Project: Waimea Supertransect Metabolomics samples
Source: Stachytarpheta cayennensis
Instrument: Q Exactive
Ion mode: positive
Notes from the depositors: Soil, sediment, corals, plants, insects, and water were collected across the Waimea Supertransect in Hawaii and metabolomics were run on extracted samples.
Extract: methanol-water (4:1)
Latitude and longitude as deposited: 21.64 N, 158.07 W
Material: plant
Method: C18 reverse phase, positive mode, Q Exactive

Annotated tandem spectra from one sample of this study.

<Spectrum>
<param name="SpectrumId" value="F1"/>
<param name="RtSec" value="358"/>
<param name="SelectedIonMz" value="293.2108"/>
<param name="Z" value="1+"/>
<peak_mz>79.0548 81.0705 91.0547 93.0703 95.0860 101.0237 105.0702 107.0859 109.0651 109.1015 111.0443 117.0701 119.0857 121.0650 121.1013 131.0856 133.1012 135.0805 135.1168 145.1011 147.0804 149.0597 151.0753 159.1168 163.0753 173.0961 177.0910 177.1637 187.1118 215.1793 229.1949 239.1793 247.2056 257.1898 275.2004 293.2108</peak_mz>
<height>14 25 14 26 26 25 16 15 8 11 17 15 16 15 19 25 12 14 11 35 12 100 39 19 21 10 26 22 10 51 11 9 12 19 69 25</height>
<ann>"C6H7+" "C6H9+" "C7H7+" "C7H9+" "C7H11+" "" "C8H9+" "C8H11+" "C7H9O+" "C8H13+" "" "C9H9+" "C9H11+" "C8H9O+" "C9H13+" "C10H11+" "C10H13+" "C9H11O+" "C10H15+" "C11H13+" "C10H11O+" "C9H9O2+" "C9H11O2+" "C12H15+" "C10H11O2+" "" "C11H13O2+" "C13H21+" "" "" "C17H25+" "" "C17H27O+" "C18H25O+" "C18H27O2+" "C18H29O3+ precursor"</ann>
</Spectrum>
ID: Level 3: related to the [M+H]+ ion of 9a-hydroxy-3,4a,5-trimethyl-5,6,7,8,8a,9-hexahydro-4H-benzo[f][1]benzofuran-2-one, CC1=C2CC3(C)C(C)CCCC3CC2(O)OC1=O, with +C3H6 (+42.0470 Da). Formula C18H28O3, [M+H]+. The formula is firmer than the structure.

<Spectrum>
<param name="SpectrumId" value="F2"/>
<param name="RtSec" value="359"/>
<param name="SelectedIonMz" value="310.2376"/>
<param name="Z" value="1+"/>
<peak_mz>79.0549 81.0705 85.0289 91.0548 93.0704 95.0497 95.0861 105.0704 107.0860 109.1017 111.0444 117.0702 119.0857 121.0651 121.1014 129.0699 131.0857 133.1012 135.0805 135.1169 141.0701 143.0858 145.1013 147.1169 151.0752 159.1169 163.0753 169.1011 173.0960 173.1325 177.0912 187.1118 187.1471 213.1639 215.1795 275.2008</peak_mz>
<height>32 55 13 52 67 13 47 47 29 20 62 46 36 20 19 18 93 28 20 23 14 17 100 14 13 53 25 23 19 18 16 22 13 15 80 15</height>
<ann>"C6H7+" "C6H9+" "C4H5O2+" "C7H7+" "C7H9+" "C6H7O+" "C7H11+" "C8H9+" "C8H11+" "C8H13+" "C6H7O2+" "C9H9+" "C9H11+" "C8H9O+" "C9H13+" "C10H9+" "C10H11+" "C10H13+" "C9H11O+" "C10H15+" "C11H9+" "C11H11+" "C11H13+" "C11H15+" "C9H11O2+" "C12H15+" "C10H11O2+" "C13H13+" "" "" "" "" "" "C16H21+" "C16H23+" "C18H27O2+"</ann>
</Spectrum>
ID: C18H32NO3+; most likely C18H28O3 as [M+NH4]+. No structure assigned. Confidence 0.73.

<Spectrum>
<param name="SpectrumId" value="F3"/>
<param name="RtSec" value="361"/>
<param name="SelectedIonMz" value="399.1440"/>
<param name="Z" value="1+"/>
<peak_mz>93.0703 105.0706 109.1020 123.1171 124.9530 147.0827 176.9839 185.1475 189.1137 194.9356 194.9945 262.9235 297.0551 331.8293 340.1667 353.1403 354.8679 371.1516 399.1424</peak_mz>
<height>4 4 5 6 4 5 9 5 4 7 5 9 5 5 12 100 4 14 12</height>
<ann>"C7H9+" "C8H9+" "C8H13+" "C9H15+" "" "" "" "" "" "" "" "" "" "" "" "C21H21O5+" "" "" "C22H23O7+ precursor"</ann>
</Spectrum>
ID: Composition C22H23O7+; not identified further. Confidence 0.91.

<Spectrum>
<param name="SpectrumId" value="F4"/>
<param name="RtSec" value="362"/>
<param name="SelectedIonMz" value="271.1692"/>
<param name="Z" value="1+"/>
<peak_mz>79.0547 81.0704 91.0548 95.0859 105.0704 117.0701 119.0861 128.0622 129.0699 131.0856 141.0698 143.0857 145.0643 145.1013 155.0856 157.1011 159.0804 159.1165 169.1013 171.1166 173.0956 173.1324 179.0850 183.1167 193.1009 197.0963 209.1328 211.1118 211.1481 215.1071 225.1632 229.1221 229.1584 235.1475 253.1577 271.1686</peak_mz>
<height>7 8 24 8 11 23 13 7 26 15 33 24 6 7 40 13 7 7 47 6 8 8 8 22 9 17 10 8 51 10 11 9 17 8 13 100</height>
<ann>"C6H7+" "C6H9+" "C7H7+" "C7H11+" "C8H9+" "C9H9+" "C9H11+" "C10H8+•" "C10H9+" "C10H11+" "C11H9+" "C11H11+" "C10H9O+" "C11H13+" "C12H11+" "C12H13+" "C11H11O+" "C12H15+" "C13H13+" "C13H15+" "C12H13O+" "C13H17+" "" "C14H15+" "C15H13+" "C14H13O+" "C16H17+" "C15H15O+" "C16H19+" "C14H15O2+" "" "C15H17O2+" "C16H21O+" "" "" "C18H23O2+ precursor"</ann>
</Spectrum>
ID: Composition C18H23O2+; not identified further. Confidence 1.00.

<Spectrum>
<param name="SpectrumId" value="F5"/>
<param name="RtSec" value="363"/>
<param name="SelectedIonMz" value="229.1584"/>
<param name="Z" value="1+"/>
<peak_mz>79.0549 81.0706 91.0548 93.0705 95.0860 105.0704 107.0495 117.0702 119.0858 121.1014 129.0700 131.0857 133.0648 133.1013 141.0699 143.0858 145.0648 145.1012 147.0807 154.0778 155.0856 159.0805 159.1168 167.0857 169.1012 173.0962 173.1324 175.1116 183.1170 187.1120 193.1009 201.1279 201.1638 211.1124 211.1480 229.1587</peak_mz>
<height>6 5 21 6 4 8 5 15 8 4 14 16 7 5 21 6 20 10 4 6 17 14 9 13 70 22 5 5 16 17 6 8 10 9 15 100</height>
<ann>"C6H7+" "C6H9+" "C7H7+" "C7H9+" "C7H11+" "C8H9+" "C7H7O+" "C9H9+" "C9H11+" "C9H13+" "C10H9+" "C10H11+" "C9H9O+" "C10H13+" "C11H9+" "C11H11+" "C10H9O+" "C11H13+" "C10H11O+" "" "C12H11+" "C11H11O+" "C12H15+" "C13H11+" "C13H13+" "C12H13O+" "C13H17+" "C12H15O+" "C14H15+" "C13H15O+" "" "C14H17O+" "C15H21+" "" "C16H19+" "C16H21O+ precursor"</ann>
</Spectrum>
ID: Composition C16H21O+; not identified further. Confidence 1.00. Possibly an in-source product of F4.

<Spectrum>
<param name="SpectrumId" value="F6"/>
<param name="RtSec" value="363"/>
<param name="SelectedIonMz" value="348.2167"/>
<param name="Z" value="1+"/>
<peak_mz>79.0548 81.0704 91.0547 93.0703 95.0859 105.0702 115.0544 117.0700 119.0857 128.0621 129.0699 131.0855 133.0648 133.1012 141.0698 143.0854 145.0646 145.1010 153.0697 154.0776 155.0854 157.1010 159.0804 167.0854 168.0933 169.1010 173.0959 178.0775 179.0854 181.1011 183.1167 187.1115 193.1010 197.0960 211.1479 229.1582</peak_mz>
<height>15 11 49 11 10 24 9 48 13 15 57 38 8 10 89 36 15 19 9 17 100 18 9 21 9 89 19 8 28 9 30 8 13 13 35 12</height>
<ann>"C6H7+" "C6H9+" "C7H7+" "C7H9+" "C7H11+" "C8H9+" "C9H7+" "C9H9+" "C9H11+" "C10H8+•" "C10H9+" "C10H11+" "C9H9O+" "C10H13+" "C11H9+" "C11H11+" "C10H9O+" "C11H13+" "C12H9+" "C12H10+•" "C12H11+" "C12H13+" "C11H11O+" "C13H11+" "" "C13H13+" "C12H13O+" "" "C14H11+" "C14H13+" "C14H15+" "C13H15O+" "" "" "C16H19+" "C16H21O+"</ann>
</Spectrum>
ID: Composition C20H30NO4+; not identified further. Confidence 1.00.

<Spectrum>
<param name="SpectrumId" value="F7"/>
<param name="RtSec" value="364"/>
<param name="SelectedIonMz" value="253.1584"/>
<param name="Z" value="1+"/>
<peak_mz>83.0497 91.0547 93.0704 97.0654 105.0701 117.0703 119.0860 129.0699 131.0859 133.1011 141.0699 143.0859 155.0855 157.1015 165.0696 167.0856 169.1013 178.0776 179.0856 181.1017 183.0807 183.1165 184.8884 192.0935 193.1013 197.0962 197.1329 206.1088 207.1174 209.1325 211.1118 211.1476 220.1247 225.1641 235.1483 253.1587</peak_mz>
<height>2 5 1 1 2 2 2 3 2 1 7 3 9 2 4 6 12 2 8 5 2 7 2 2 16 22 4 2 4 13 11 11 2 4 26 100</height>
<ann>"C5H7O+" "C7H7+" "C7H9+" "C6H9O+" "C8H9+" "C9H9+" "C9H11+" "C10H9+" "C10H11+" "C10H13+" "C11H9+" "C11H11+" "C12H11+" "C12H13+" "C13H9+" "C13H11+" "C13H13+" "" "C14H11+" "C14H13+" "C13H11O+" "C14H15+" "" "" "C15H13+" "C14H13O+" "C15H17+" "" "C16H15+" "C16H17+" "C15H15O+" "C16H19+" "" "C17H21+" "C18H19+" "C18H21O+ precursor"</ann>
</Spectrum>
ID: Composition C18H21O+; not identified further. Confidence 0.99.

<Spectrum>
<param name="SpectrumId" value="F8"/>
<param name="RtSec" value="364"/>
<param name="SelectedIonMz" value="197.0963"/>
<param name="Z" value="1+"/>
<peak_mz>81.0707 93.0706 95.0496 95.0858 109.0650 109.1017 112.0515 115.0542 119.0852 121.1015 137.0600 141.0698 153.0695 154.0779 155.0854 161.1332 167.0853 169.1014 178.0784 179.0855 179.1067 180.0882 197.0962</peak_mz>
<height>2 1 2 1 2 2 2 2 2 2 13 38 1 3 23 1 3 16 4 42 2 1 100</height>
<ann>"C6H9+" "" "C6H7O+" "" "" "" "" "" "" "" "" "C11H9+" "" "" "C12H11+" "" "C13H11+" "C13H13+" "" "C14H11+" "" "" "C14H13O+ precursor"</ann>
</Spectrum>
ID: Composition C14H13O+; not identified further. Confidence 1.00. Possibly an in-source product of F4.

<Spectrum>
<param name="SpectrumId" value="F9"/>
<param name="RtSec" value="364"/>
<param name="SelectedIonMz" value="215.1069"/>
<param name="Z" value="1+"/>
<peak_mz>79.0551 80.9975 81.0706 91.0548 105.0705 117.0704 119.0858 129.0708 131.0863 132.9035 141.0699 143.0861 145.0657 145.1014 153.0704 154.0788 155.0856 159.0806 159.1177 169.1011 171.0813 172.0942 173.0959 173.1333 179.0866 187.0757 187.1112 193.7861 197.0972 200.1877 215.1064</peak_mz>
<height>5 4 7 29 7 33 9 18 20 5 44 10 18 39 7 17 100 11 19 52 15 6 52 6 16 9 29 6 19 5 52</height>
<ann>"C6H7+" "C4HO2+" "C6H9+" "C7H7+" "C8H9+" "C9H9+" "C9H11+" "C10H9+" "C10H11+" "" "C11H9+" "C11H11+" "C10H9O+" "C11H13+" "C12H9+" "C12H10+•" "C12H11+" "C11H11O+" "C12H15+" "C13H13+" "C12H11O+" "" "C12H13O+" "" "C14H11+" "C12H11O2+" "C13H15O+" "" "C14H13O+" "" "C14H15O2+ precursor"</ann>
</Spectrum>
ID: Composition C14H15O2+; not identified further. Confidence 1.00.

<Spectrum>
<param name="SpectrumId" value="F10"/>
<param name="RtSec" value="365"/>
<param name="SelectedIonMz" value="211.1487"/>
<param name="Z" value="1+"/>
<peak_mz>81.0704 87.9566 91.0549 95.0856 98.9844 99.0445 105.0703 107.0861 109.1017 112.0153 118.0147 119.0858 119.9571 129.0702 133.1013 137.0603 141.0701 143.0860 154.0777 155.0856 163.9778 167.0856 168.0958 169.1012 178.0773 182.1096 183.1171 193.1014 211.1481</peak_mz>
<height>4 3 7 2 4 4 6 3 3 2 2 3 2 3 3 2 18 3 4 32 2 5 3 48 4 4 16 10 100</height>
<ann>"C6H9+" "" "C7H7+" "C7H11+" "" "" "C8H9+" "C8H11+" "C8H13+" "" "" "C9H11+" "" "C10H9+" "C10H13+" "" "C11H9+" "C11H11+" "" "C12H11+" "" "C13H11+" "" "C13H13+" "" "" "C14H15+" "" "C16H19+ precursor"</ann>
</Spectrum>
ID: Composition C16H19+; not identified further. Confidence 0.99.

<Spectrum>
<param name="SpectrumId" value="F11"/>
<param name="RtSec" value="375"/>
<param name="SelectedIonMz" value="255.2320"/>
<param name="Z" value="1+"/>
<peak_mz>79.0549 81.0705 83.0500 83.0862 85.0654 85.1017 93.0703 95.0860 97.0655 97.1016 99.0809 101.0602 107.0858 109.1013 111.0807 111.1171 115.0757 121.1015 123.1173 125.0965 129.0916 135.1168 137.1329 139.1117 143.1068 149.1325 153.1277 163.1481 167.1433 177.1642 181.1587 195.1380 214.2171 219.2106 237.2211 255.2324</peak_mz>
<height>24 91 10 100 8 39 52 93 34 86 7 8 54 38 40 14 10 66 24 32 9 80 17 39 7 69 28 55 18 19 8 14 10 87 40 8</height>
<ann>"C6H7+" "C6H9+" "C5H7O+" "C6H11+" "C5H9O+" "C6H13+" "C7H9+" "C7H11+" "C6H9O+" "C7H13+" "C6H11O+" "C5H9O2+" "C8H11+" "C8H13+" "C7H11O+" "C8H15+" "C6H11O2+" "C9H13+" "C9H15+" "C8H13O+" "C7H13O2+" "C10H15+" "C10H17+" "C9H15O+" "C8H15O2+" "" "C10H17O+" "" "C11H19O+" "C13H21+" "C12H21O+" "" "" "C16H27+" "C16H29O+" "C16H31O2+ precursor"</ann>
</Spectrum>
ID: Composition C16H31O2+; not identified further. Class: Fatty Acyls. Confidence 1.00.

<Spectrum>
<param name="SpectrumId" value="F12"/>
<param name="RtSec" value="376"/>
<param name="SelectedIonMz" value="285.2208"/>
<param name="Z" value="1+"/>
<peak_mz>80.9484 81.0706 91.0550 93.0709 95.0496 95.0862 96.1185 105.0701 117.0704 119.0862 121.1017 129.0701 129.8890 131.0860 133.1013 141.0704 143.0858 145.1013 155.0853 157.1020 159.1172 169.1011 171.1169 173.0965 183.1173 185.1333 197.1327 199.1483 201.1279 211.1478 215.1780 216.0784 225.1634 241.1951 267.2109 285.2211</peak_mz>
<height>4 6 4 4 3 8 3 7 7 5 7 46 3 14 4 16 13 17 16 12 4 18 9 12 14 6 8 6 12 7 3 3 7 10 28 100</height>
<ann>"" "C6H9+" "C7H7+" "C7H9+" "C6H7O+" "C7H11+" "" "C8H9+" "C9H9+" "C9H11+" "C9H13+" "C10H9+" "" "C10H11+" "C10H13+" "C11H9+" "C11H11+" "C11H13+" "C12H11+" "C12H13+" "C12H15+" "C13H13+" "C13H15+" "C12H13O+" "C14H15+" "C14H17+" "C15H17+" "C15H19+" "C14H17O+" "C16H19+" "" "" "C17H21+" "C18H25+" "C20H27+" "C20H29O+ precursor"</ann>
</Spectrum>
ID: Composition C20H29O+; not identified further. Confidence 1.00.

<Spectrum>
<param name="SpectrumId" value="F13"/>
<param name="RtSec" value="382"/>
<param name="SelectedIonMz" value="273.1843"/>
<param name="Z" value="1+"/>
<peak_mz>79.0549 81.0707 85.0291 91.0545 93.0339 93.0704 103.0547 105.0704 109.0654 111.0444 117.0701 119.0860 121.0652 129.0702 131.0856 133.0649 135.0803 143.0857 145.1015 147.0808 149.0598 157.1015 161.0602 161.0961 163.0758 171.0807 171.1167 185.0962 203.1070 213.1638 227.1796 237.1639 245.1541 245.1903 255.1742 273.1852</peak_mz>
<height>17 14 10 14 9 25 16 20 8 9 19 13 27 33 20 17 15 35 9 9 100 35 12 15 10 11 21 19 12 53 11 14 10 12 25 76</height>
<ann>"C6H7+" "C6H9+" "C4H5O2+" "C7H7+" "C6H5O+" "C7H9+" "C8H7+" "C8H9+" "C7H9O+" "C6H7O2+" "C9H9+" "C9H11+" "C8H9O+" "C10H9+" "C10H11+" "C9H9O+" "C9H11O+" "C11H11+" "C11H13+" "C10H11O+" "C9H9O2+" "C12H13+" "C10H9O2+" "C11H13O+" "C10H11O2+" "C12H11O+" "C13H15+" "C13H13O+" "C13H15O2+" "C16H21+" "C17H23+" "C18H21+" "C16H21O2+" "C17H25O+" "C18H23O+" "C18H25O2+ precursor"</ann>
</Spectrum>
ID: Composition C18H25O2+; not identified further. Confidence 0.99.

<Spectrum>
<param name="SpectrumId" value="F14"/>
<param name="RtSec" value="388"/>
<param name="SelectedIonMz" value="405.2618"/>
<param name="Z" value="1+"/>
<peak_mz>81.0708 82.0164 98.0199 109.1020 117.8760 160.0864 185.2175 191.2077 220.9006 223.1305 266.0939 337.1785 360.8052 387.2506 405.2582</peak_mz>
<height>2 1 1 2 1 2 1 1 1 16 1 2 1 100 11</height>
<ann>"" "" "" "" "" "" "" "" "" "C11H20NaO3+" "" "" "" "C22H36NaO4+" "C22H38NaO5+ precursor"</ann>
</Spectrum>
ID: C22H38NaO5+; most likely C22H38O5 as [M+Na]+. No structure assigned. Class: Fatty Acyls. Confidence 0.95.
Structure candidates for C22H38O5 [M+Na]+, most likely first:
misoprostol, CCCCC(C)(O)CC=CC1C(O)CC(=O)C1CCCCCCC(=O)OC, p=0.30
CCC1CC1CC(O)CCC1C(O)CC(=O)C1CCCCCC(C)C(=O)O, p=0.05
16,16-dimethyl Prostaglandin E1, CCCCC(C)(C)C(O)C=CC1C(O)CC(=O)C1CCCCCCC(=O)O, p=0.04
CCCCC(C)(O)CC=CC1C(O)CC(=O)C1CCCCCCC(=O)CO, p=0.03
not listed, p=0.58

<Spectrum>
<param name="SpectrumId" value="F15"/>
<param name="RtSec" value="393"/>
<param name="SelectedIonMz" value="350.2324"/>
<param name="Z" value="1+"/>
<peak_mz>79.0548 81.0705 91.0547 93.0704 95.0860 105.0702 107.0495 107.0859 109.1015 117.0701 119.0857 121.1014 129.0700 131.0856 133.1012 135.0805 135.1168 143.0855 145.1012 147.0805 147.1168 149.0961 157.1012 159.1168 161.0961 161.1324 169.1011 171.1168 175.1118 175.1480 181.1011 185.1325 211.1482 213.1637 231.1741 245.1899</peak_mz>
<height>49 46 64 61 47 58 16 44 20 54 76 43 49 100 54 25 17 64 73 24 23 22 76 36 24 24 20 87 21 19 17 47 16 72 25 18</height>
<ann>"C6H7+" "C6H9+" "C7H7+" "C7H9+" "C7H11+" "C8H9+" "C7H7O+" "C8H11+" "C8H13+" "C9H9+" "C9H11+" "C9H13+" "C10H9+" "C10H11+" "C10H13+" "C9H11O+" "C10H15+" "C11H11+" "C11H13+" "C10H11O+" "C11H15+" "C10H13O+" "C12H13+" "C12H15+" "C11H13O+" "C12H17+" "C13H13+" "C13H15+" "C12H15O+" "C13H19+" "C14H13+" "C14H17+" "" "C16H21+" "C16H23O+" "C17H25O+"</ann>
</Spectrum>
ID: Composition C20H32NO4+; not identified further. Confidence 0.99.

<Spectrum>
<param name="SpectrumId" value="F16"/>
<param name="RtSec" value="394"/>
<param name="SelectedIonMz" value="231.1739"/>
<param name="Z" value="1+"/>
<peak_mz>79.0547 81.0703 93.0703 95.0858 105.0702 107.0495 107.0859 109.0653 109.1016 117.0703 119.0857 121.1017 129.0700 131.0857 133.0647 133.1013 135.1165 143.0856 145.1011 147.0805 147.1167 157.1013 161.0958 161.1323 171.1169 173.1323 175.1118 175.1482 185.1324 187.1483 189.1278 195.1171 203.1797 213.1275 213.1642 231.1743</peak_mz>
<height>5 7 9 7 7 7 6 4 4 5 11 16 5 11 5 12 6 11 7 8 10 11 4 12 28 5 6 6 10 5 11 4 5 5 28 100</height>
<ann>"C6H7+" "C6H9+" "C7H9+" "C7H11+" "C8H9+" "C7H7O+" "C8H11+" "C7H9O+" "C8H13+" "C9H9+" "C9H11+" "C9H13+" "C10H9+" "C10H11+" "C9H9O+" "C10H13+" "C10H15+" "C11H11+" "C11H13+" "C10H11O+" "C11H15+" "C12H13+" "C11H13O+" "C12H17+" "C13H15+" "C13H17+" "C12H15O+" "C13H19+" "C14H17+" "C14H19+" "C13H17O+" "" "C15H23+" "" "C16H21+" "C16H23O+ precursor"</ann>
</Spectrum>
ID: Composition C16H23O+; not identified further. Confidence 1.00. May be an in-source fragment of F15.

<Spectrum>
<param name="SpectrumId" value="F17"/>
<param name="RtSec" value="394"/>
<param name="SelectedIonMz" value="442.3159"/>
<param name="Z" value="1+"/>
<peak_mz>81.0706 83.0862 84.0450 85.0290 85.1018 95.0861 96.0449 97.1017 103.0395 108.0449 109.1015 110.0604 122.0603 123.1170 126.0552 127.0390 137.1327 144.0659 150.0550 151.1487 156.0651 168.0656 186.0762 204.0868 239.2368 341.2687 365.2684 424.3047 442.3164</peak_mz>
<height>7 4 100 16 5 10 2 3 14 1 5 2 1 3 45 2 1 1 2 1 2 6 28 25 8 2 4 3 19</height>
<ann>"C6H9+" "C6H11+" "C4H6NO+" "C4H5O2+" "C6H13+" "C7H11+" "" "" "C4H7O3+" "" "C8H13+" "" "" "" "C6H8NO2+" "" "" "" "" "" "" "C8H10NO3+" "C8H12NO4+" "C8H14NO5+" "C16H31O+" "" "" "" "C24H44NO6+ precursor"</ann>
</Spectrum>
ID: Composition C24H44NO6+; not identified further. Confidence 1.00.
Structure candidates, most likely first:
CCCCCCCCCCCCCCCC(=O)N(C(C)=O)C1C(O)OC(CO)C(O)C1O as [M+H-H2O]+ (in silico), p=0.10
CCCCCCCCCCCCCCCC(=O)OCC(O)COC(=O)C1CCC(=O)N1 as [M+H]+, p=0.03
not listed, p=0.87

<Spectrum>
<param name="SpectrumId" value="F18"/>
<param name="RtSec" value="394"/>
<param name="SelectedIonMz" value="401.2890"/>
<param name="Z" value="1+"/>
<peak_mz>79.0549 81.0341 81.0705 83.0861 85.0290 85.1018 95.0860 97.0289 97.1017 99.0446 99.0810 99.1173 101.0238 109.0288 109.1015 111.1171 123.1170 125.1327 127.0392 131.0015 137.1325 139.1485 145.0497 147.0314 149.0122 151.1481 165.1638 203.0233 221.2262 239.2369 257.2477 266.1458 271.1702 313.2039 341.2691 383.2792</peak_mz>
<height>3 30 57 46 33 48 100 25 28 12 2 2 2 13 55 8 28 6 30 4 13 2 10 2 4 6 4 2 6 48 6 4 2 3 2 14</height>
<ann>"" "C5H5O+" "C6H9+" "C6H11+" "C4H5O2+" "C6H13+" "C7H11+" "C5H5O2+" "C7H13+" "C5H7O2+" "" "" "" "C6H5O2+" "C8H13+" "C8H15+" "C9H15+" "C9H17+" "C6H7O3+" "" "C10H17+" "" "C6H9O4+" "" "" "C11H19+" "C12H21+" "" "C16H29+" "C16H31O+" "C16H33O2+" "" "" "" "" "C22H39O5+"</ann>
</Spectrum>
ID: Composition C22H41O6+; not identified further. Confidence 1.00.
